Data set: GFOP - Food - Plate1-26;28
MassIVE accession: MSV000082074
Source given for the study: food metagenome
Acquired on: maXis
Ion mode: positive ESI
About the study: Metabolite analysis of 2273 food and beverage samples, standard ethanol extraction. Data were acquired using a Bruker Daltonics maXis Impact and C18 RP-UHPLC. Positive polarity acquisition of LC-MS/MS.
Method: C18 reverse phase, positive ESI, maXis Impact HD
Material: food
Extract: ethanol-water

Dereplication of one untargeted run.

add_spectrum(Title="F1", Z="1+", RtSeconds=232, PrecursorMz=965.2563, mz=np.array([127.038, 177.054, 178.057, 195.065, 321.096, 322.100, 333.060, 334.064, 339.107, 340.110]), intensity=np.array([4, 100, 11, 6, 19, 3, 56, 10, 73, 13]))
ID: Composition C43H49O25+; not identified further. Likely class: Flavonoids.
Assigned peaks: 177.054 C10H9O3+; 195.065 C10H11O4+; 321.096 C16H17O7+; 333.060 C16H13O8+; 339.107 C16H19O8+

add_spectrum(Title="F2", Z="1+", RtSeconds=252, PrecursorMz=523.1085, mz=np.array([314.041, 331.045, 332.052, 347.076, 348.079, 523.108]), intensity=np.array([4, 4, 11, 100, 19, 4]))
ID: Likely formula C23H22O14 ([M+H]+, ion C23H23O14+). Likely class: Flavonoids.
Chance of each structure for C23H22O14 [M+H]+: Spinatoside, COc1c(O)cc2oc(-c3ccc(OC4OC(C(=O)O)C(O)C(O)C4O)c(O)c3)c(OC)c(=O)c2c1O 10%; COc1c(O)cc2oc(-c3ccc(O)c(OC4OC(C(=O)O)C(O)C(O)C4O)c3)c(OC)c(=O)c2c1O 4%; not listed 86%
Assigned peaks: 331.045 C16H11O8+; 332.052 C16H12O8+•; 347.076 C17H15O8+; 523.108 C23H23O14+ precursor

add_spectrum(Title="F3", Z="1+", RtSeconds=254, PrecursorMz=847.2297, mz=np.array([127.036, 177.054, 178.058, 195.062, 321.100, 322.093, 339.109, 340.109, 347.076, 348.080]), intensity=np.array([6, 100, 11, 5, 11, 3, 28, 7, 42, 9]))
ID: Composition C39H43O21+; not identified further. Likely class: Flavonoids.
Assigned peaks: 177.054 C10H9O3+; 321.100 C9H21O12+; 347.076 C17H15O8+

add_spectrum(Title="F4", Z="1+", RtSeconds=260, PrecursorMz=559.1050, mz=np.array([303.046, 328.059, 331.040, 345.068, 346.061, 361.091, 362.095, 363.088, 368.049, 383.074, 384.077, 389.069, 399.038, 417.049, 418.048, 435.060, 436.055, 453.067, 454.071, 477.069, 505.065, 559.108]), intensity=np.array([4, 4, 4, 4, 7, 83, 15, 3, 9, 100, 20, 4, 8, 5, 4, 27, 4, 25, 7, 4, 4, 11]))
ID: Likely formula C24H24O14 ([M+Na]+, ion C24H24NaO14+).
Assigned peaks: 331.040 C14H12NaO8+; 361.091 C18H17O8+; 453.067 C19H17O13+; 559.108 C24H24NaO14+ precursor

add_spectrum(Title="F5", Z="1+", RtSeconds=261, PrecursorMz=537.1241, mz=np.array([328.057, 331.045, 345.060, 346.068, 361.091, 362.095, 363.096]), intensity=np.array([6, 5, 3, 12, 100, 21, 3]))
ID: Likely formula C24H24O14 ([M+H]+, ion C24H25O14+). Likely class: Flavonoids.
Assigned peaks: 331.045 C16H11O8+; 346.068 C17H14O8+•; 361.091 C18H17O8+

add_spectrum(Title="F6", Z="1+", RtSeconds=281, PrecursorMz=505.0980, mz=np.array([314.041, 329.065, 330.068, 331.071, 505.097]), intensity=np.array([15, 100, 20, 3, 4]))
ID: Likely formula C23H20O13 ([M+H]+, ion C23H21O13+).
Assigned peaks: 314.041 C16H10O7+•; 329.065 C17H13O7+; 505.097 C23H21O13+ precursor

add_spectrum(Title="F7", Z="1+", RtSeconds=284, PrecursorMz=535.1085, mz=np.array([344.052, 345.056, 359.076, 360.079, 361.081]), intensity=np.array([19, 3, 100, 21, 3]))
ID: Likely formula C24H22O14 ([M+H]+, ion C24H23O14+). Likely class: Flavonoids.
Chance of each structure for C24H22O14 [M+H]+: COc1cc(-c2oc3cc4c(c(O)c3c(=O)c2OC)OCO4)ccc1OC1OC(C(=O)O)C(O)C(O)C1O 13%; not listed 87%
Assigned peaks: 344.052 C17H12O8+•; 359.076 C18H15O8+

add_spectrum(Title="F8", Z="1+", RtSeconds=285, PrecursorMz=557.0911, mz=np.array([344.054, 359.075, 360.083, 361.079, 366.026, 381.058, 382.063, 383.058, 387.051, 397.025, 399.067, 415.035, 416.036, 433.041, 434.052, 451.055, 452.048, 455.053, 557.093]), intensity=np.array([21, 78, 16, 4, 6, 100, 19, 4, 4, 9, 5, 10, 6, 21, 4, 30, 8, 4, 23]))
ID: Likely formula C24H22O14 ([M+Na]+, ion C24H22NaO14+). Likely class: Flavonoids. Another ion of the same compound would help confirm this.
Assigned peaks: 359.075 C18H15O8+; 360.083 C18H16O8+•; 387.051 C13H16NaO12+; 433.041 C19H13O12+; 557.093 C24H22NaO14+ precursor

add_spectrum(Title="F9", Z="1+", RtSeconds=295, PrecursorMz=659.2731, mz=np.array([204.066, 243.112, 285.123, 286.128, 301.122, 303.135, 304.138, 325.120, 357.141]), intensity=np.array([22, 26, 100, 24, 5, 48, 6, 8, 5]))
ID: Likely formula C35H38N4O9 ([M+H]+, ion C35H39N4O9+). Likely class: Tetrapyrroles and derivatives.
Chance of each structure for C35H38N4O9 [M+H]+: COC(=O)C1C(=O)c2c([nH]c(Cc3[nH]c(C=O)c(C)c3CCO)c2C)C1c1[nH]c(C=C2NC(=O)C(C3CO3)=C2C)c(C)c1CCC(=O)O (in silico) 20%; not listed 80%
Assigned peaks: 204.066 C11H10NO3+; 243.112 C14H15N2O2+; 285.123 C16H17N2O3+; 325.120 C23H17O2+

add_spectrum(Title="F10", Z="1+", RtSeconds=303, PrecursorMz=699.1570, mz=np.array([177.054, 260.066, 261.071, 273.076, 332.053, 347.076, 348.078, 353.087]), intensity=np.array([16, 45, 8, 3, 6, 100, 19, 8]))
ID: Composition C33H31O17+; not identified further. Likely class: Flavonoids.
Assigned peaks: 177.054 C10H9O3+; 260.066 C14H12O5+•; 347.076 C17H15O8+; 353.087 C16H17O9+

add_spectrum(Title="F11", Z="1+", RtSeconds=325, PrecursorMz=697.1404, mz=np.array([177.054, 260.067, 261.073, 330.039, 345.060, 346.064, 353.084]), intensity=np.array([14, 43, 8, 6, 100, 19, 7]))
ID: Composition C33H29O17+; not identified further.
Assigned peaks: 177.054 C10H9O3+; 260.067 C14H12O5+•; 345.060 C17H13O8+; 353.084 C16H17O9+

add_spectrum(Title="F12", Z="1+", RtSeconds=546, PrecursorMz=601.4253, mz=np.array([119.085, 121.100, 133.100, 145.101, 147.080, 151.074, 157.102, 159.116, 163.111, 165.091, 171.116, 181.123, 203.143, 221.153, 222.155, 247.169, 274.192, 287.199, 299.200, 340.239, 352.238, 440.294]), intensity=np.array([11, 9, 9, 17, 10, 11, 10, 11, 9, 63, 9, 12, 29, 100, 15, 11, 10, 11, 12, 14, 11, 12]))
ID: Composition C40H57O4+; not identified further. Likely class: Prenol lipids.
Assigned peaks: 119.085 C9H11+; 121.100 C9H13+; 133.100 C10H13+; 145.101 C11H13+; 147.080 C10H11O+; 151.074 C9H11O2+; 159.116 C12H15+; 163.111 C11H15O+; 165.091 C10H13O2+; 171.116 C13H15+; 203.143 C14H19O+; 221.153 C14H21O2+; 247.169 C16H23O2+; 287.199 C19H27O2+; 299.200 C20H27O2+; 340.239 C23H32O2+•; 352.238 C24H32O2+•

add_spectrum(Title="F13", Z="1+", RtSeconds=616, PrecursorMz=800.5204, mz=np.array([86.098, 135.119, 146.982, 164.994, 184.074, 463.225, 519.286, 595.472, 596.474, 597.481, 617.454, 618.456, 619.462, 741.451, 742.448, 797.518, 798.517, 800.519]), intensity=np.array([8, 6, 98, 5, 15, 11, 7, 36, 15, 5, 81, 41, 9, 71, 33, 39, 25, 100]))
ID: Composition C44H76NNaO8P+; not identified further. Likely class: Glycerophospholipids.
Assigned peaks: 146.982 C2H5NaO4P+; 463.225 C25H36O6P+; 742.448 C41H68NaO8P+•
